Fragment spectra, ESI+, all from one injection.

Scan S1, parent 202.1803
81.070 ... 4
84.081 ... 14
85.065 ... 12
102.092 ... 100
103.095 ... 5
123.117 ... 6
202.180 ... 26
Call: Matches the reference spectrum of 4-Hydroxy-1-(2-hydroxyethyl)-2,2,6,6-tetramethylpiperidine. Formula C11H23NO2, ion [M+H]+, structure CC1(C)CC(O)CC(C)(C)N1CCO. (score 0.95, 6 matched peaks). Observed at 0.3 min.
Peak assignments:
- 81.070 C6H9+
- 84.081 C5H10N+ tetrahydropyridinium (piperidine type)
- 85.065 C5H9O+
- 102.092 C5H12NO+
- 123.117 C9H15+ (C2H9NO2 lost)
- 202.180 C11H24NO2+ (precursor)

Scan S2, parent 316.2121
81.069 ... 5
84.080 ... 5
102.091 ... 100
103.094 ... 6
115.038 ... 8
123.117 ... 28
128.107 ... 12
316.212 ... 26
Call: Ion C16H30NO5+, likely [M+H]+ of C16H29NO5; structure open. Likely class: Fatty Acyls. Observed at 2.6 min.
Structure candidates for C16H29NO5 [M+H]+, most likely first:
- 0.11 COC(=O)CCC(=O)OCCN1C(C)(C)CC(O)CC1(C)C
- 0.03 CC1(C)CC(OC(=O)CCCC(=O)O)CC(C)(C)N1CCO (in silico)
- 0.03 COC(=O)CCC(=O)OC1CC(C)(C)N(CCO)C(C)(C)C1 (in silico)
- 0.83 something else
Peak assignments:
- 81.069 C6H9+
- 84.080 C5H10N+
- 102.091 C5H12NO+
- 115.038 C5H7O3+
- 123.117 C9H15+
- 128.107 C7H14NO+
- 316.212 C16H30NO5+ (precursor)

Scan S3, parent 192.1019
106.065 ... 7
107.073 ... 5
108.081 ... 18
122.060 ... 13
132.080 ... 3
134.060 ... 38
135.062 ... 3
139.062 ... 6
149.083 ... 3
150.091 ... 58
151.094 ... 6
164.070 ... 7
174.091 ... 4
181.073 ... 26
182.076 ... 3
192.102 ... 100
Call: Ion formula C11H14NO2+; adduct and structure open. Likely class: Pyridines and derivatives. Observed at 2.7 min.
Peak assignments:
- 106.065 C7H8N+ (C4H6O2 lost)
- 108.081 C7H10N+ (C4H4O2 lost)
- 122.060 C7H8NO+ (C4H6O lost)
- 132.080 C9H10N+ (C2H4O2 lost)
- 134.060 C8H8NO+ (C3H6O lost)
- 150.091 C9H12NO+ (C2H2O lost)
- 164.070 C9H10NO2+ (C2H4 lost)
- 174.091 C11H12NO+ (H2O lost)
- 192.102 C11H14NO2+ (precursor)

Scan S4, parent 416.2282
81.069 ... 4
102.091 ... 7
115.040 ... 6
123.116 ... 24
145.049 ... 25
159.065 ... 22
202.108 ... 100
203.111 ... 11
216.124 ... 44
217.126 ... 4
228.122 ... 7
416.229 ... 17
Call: Ion C20H34NO8+, likely [M+H]+ of C20H33NO8; structure open. Observed at 3.4 min.
Peak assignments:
- 81.069 C6H9+
- 102.091 C5H12NO+
- 115.040 C5H7O3+
- 123.116 C9H15+
- 145.049 C6H9O4+
- 159.065 C7H11O4+
- 202.108 C9H16NO4+
- 216.124 C10H18NO4+
- 228.122 C11H18NO4+
- 416.229 C20H34NO8+ (precursor)

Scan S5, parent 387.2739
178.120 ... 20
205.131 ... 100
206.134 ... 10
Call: Ion formula C20H36N4NaO2+; adduct and structure open. Observed at 4.1 min.
Peak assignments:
- 178.120 C9H17NNaO+
- 205.131 C10H18N2NaO+

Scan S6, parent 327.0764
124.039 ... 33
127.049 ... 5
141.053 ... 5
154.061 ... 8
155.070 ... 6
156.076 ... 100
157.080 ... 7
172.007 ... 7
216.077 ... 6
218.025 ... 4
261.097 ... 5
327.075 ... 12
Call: Ion C12H15N4O5S+, likely [M+H]+ of C12H14N4O5S; structure open. Likely class: Benzene and substituted derivatives. Observed at 4.1 min.
Structure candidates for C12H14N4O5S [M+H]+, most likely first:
- 0.09 COc1cc(NS(=O)(=O)c2ccc(N)c(O)c2)nc(OC)n1 (in silico)
- 0.03 COc1cc(OC)nc(NS(=O)(=O)c2ccc(N)c(O)c2)n1 (in silico)
- 0.03 COc1cc(NS(=O)(=O)c2ccc(N)cc2O)nc(OC)n1 (in silico)
- 0.85 something else
Peak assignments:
- 124.039 C6H6NO2+
- 127.049 C5H7N2O2+
- 154.061 C6H8N3O2+
- 155.070 C8H11O3+
- 156.076 C6H10N3O2+
- 172.007 C6H6NO3S+
- 216.077 C11H10N3O2+
- 261.097 C12H13N4O3+ (H2O2S lost)
- 327.075 C12H15N4O5S+ (precursor)

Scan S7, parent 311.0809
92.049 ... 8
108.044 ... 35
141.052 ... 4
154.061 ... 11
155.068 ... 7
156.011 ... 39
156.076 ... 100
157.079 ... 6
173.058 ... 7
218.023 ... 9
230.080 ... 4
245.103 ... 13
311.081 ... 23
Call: Ion formula C12H15N4O4S+; adduct and structure open. Likely class: Benzene and substituted derivatives. Observed at 4.3 min.
Peak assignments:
- 92.049 C6H6N+
- 108.044 C6H6NO+
- 154.061 C6H8N3O2+
- 156.011 C6H6NO2S+
- 156.076 C6H10N3O2+
- 218.023 C6H8N3O4S+ (C6H7N lost)
- 245.103 C12H13N4O2+ (H2O2S lost)
- 311.081 C12H15N4O4S+ (precursor)

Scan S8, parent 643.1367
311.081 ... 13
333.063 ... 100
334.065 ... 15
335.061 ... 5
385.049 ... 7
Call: Ion formula C24H28N8NaO8S2+; adduct and structure open. Likely class: Benzene and substituted derivatives. Observed at 4.4 min.

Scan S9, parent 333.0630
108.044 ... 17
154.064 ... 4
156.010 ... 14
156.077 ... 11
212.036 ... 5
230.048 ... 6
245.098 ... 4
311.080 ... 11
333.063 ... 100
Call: Ion formula C12H14N4NaO4S+; adduct and structure open. Observed at 4.4 min.
Structure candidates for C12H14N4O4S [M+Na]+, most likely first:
- 0.12 Sulfadoxine, COc1ncnc(NS(=O)(=O)c2ccc(N)cc2)c1OC
- 0.04 Sulfadimethoxine, COc1cc(NS(=O)(=O)c2ccc(N)cc2)nc(OC)n1
- 0.84 something else
Peak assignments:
- 108.044 C6H6NO+
- 212.036 C7H11NNaO3S+
- 230.048 C9H12NO4S+
- 333.063 C12H14N4NaO4S+ (precursor)

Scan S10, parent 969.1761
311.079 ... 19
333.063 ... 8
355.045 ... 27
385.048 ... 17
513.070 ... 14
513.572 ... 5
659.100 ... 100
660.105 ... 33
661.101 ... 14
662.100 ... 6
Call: Unassigned. Observed at 4.4 min.

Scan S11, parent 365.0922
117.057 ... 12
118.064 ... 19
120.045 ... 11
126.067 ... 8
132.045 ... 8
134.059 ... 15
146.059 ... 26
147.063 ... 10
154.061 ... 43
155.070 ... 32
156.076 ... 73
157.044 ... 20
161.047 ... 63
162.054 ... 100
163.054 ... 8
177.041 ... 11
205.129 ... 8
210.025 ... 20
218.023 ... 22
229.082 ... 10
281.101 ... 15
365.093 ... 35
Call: Ion C15H17N4O5S+, likely [M+H]+ of C15H16N4O5S; structure open. Observed at 4.5 min.
Peak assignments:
- 117.057 C8H7N+•
- 120.045 C7H6NO+
- 126.067 C5H8N3O+
- 132.045 C8H6NO+
- 134.059 C8H8NO+
- 146.059 C7H6N4+•
- 154.061 C6H8N3O2+
- 155.070 C8H11O3+
- 156.076 C6H10N3O2+
- 161.047 C9H7NO2+•
- 162.054 C9H8NO2+
- 177.041 C7H5N4O2+
- 229.082 C9H13N2O5+
- 281.101 C12H15N3O5+•
- 365.093 C15H17N4O5S+ (precursor)

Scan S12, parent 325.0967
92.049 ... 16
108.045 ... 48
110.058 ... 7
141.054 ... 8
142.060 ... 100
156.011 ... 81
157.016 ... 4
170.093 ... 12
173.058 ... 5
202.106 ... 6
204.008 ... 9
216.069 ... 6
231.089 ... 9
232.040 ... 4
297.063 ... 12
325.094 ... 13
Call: Ion C13H17N4O4S+, likely [M+H]+ of C13H16N4O4S; structure open. Likely class: Benzene and substituted derivatives. Observed at 4.8 min.
Structure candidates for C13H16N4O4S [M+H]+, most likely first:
- 0.09 CCOc1nc(NS(=O)(=O)c2ccc(N)cc2)cc(OC)n1 (in silico)
- 0.05 CCOc1cc(NS(=O)(=O)c2ccc(N)cc2)nc(OC)n1 (in silico)
- 0.03 CCOc1cc(OC)nc(NS(=O)(=O)c2ccc(N)cc2)n1 (in silico)
- 0.83 something else
Peak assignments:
- 92.049 C6H6N+
- 108.045 C6H6NO+
- 141.054 C7H9O3+
- 142.060 C5H8N3O2+
- 156.011 C6H6NO2S+
- 170.093 C7H12N3O2+
- 204.008 C5H6N3O4S+
- 216.069 C9H14NO3S+
- 232.040 C7H10N3O4S+ (C6H7N lost)
- 325.094 C13H17N4O4S+ (precursor)

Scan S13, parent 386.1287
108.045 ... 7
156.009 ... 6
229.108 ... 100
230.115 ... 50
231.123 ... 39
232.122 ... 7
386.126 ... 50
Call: Ion C18H20N5O3S+, likely [M+H]+ of C18H19N5O3S; structure open. Likely class: Benzene and substituted derivatives. Observed at 5.3 min.
Structure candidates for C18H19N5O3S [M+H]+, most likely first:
- 0.11 Nc1ccc(S(=O)(=O)Nc2nc3ccccc3nc2N2CCOCC2)cc1
- 0.89 something else
Peak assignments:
- 108.045 C6H6NO+
- 229.108 C12H13N4O+
- 230.115 C12H14N4O+•
- 231.123 C12H15N4O+
- 386.126 C18H20N5O3S+ (precursor)

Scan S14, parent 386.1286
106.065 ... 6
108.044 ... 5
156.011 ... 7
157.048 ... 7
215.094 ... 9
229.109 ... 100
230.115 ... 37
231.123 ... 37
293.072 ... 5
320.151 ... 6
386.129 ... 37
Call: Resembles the [M+H]+ spectrum of Sulfapyrazole (Cc1cc(NS(=O)(=O)c2ccc(N)cc2)n(-c2ccccc2)n1, m/z 329.1067); the precursor differs by +C2H3NO. So [M+H]+ of C18H19N5O3S. The scaffold is a hypothesis. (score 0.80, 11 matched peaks). Observed at 5.8 min.
Peak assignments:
- 106.065 C7H8N+
- 108.044 C6H6NO+
- 156.011 C6H6NO2S+
- 215.094 C11H11N4O+
- 229.109 C12H13N4O+
- 230.115 C12H14N4O+•
- 231.123 C12H15N4O+
- 293.072 C12H13N4O3S+ (C6H7N lost)
- 386.129 C18H20N5O3S+ (precursor)

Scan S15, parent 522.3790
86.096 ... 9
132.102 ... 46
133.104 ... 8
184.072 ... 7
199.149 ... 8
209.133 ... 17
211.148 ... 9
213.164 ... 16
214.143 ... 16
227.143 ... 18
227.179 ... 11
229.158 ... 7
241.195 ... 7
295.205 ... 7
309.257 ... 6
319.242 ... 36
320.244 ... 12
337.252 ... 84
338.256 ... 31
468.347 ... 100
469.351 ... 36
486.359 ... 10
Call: Leucocholic acid, CC(C)CC(NC(=O)CCC(C)C1CCC2C3C(O)CC4CC(O)CCC4(C)C3CC(O)C12C)C(=O)O or a close isomer (C30H51NO6, [M+H]+). Likely class: Steroids and steroid derivatives. Observed at 6.0 min.
Structure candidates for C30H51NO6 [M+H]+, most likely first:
- 0.16 Leucocholic acid, CC(C)CC(NC(=O)CCC(C)C1CCC2C3C(O)CC4CC(O)CCC4(C)C3CC(O)C12C)C(=O)O
- 0.05 Ile-CA, CCC(C)C(NC(=O)CCC(C)C1CCC2C3C(O)CC4CC(O)CCC4(C)C3CC(O)C12C)C(=O)O
- 0.79 something else
Peak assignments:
- 86.096 C5H12N+
- 132.102 C6H14NO2+
- 199.149 C15H19+
- 209.133 C16H17+
- 211.148 C16H19+
- 213.164 C16H21+
- 214.143 C11H20NO3+
- 227.143 C16H19O+
- 227.179 C17H23+
- 229.158 C16H21O+
- 241.195 C18H25+
- 468.347 C30H46NO3+ (3 H2O lost)
- 486.359 C30H48NO4+ (2 H2O lost)

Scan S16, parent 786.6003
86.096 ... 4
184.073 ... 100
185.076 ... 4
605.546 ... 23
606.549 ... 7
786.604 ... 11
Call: PC 36:2, C44H84NO8P, [M+H]+; phosphatidylcholine by its class-specific fragments. Observed at 7.0 min.
Peak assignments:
- 86.096 C5H12N+
- 184.073 C5H15NO4P+
- 786.604 C44H85NO8P+ (precursor)

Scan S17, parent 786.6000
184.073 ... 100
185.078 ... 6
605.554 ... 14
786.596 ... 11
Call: Lipid: PC 36:2 (C44H84NO8P, [M+H]+). Only the total of carbons and double bonds is known. Observed at 7.4 min.
Peak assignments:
- 184.073 C5H15NO4P+
- 786.596 C44H85NO8P+ (precursor)

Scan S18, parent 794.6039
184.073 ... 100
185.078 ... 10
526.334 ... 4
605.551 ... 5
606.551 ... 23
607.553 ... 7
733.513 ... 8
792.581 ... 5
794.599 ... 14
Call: [M+H]+ of PC O-38:5, C46H84NO7P (rule-based lipid annotation). Observed at 8.1 min.
Peak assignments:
- 184.073 C5H15NO4P+
- 605.551 C39H73O4+
- 794.599 C46H85NO7P+ (precursor)

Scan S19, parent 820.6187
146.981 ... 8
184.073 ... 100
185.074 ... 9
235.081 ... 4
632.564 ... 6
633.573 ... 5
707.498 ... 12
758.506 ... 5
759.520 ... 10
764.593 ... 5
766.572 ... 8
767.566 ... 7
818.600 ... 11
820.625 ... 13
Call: Unknown. Observed at 9.0 min.

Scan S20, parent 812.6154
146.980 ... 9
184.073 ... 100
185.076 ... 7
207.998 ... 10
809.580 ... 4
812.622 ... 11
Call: Ion C46H87NO8P+, likely [M+H]+ of C46H86NO8P; structure open. Likely class: Glycerophospholipids. Observed at 9.4 min.
Peak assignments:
- 184.073 C5H15NO4P+
- 812.622 C46H87NO8P+ (precursor)

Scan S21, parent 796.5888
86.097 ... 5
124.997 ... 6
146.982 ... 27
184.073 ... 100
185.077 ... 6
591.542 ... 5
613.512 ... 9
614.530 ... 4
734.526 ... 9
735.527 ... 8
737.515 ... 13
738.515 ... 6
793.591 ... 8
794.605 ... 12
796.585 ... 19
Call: Best ion formula, uncertain: C45H83NO8P+. Observed at 10.1 min.
Peak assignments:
- 86.097 C5H12N+
- 184.073 C5H15NO4P+
- 737.515 C42H74O8P+ (C3H9N lost)
- 796.585 C45H83NO8P+ (precursor)

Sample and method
Mass spectrometer: maXis
Study design: Food and beverage samples (tea, coffee, tomato, meat, milk and yogurt) were profiled by untargeted LC-MS/MS as part of a FoodOmics class project. The design is mainly a survey of food types, with some time-course tomato samples.
Method: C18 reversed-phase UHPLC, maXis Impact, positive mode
Run type: blank
Dataset: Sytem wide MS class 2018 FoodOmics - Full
